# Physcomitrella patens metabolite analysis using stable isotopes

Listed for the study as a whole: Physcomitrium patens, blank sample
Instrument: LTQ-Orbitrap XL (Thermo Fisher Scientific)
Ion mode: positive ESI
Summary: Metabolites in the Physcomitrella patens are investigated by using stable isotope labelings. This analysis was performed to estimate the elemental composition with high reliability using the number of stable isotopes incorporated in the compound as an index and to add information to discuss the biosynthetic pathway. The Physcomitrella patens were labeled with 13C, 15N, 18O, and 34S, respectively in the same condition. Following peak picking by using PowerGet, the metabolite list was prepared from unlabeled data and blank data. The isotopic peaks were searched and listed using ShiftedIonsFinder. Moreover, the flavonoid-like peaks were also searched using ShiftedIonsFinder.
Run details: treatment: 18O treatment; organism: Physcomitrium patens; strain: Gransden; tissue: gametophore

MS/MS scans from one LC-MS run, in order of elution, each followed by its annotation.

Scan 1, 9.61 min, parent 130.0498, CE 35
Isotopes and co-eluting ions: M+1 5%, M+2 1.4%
BIG PEAKS (over 25%): m/z 84.0073 [C3H2NO2+ (loss of C2H6O)]
SMALL PEAKS (up to 5%): m/z 102.0188
Assignment: The ion is C5H8NO3+. Estimated probability 0.97.

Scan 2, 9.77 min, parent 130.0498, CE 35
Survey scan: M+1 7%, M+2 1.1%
BIG PEAKS (over 25%): m/z 84.0075 [C3H2NO2+ (loss of C2H6O)]
SMALL PEAKS (up to 5%): m/z 102.1197
Assignment: The ion is C5H8NO3+. Estimated probability 0.97.

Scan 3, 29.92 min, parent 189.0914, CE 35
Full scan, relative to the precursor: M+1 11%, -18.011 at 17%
BIG PEAKS (over 25%): m/z 171.0802 [C12H11O+ (loss of H2O)]	161.0598 [C10H9O2+ (loss of C2H4)]
MID-SIZE PEAKS (5 to 25%): m/z 143.1490	145.1030	147.0896	133.1023 [C10H13+ (loss of C2O2)]	107.1305	123.0696
SMALL PEAKS (up to 5%): m/z 121.1116	153.0737	95.0490
Assignment: The ion is C12H13O2+. Estimated probability 0.91.
Structure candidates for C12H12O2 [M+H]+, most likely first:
0.11 Butylidenephthalide, CCCC=C1OC(=O)c2ccccc21
0.89 not listed

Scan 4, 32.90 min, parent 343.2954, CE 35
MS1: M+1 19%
BIG PEAKS (over 25%): m/z 240.2333 [C15H30NO+]
MID-SIZE PEAKS (5 to 25%): m/z 325.1857
Assignment: The ion is C19H39N2O3+. Likely class: Carboxylic acids and derivatives. Estimated probability 1.00.

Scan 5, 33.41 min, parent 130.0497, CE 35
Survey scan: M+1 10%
BIG PEAKS (over 25%): m/z 84.0074 [C3H2NO2+ (loss of C2H6O)]
SMALL PEAKS (up to 5%): m/z 102.0134	112.0347
Assignment: The ion is C5H8NO3+. Estimated probability 0.94.

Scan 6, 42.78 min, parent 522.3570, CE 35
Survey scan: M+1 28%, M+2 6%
BIG PEAKS (over 25%): m/z 184.0763 [C12H10NO+]	504.3423 [C26H51NO6P+ (loss of H2O)]
MID-SIZE PEAKS (5 to 25%): m/z 505.3575
SMALL PEAKS (up to 5%): m/z 185.0911
Assignment: The ion is C26H53NO7P+. Likely class: Glycerophospholipids. Estimated probability 1.00.
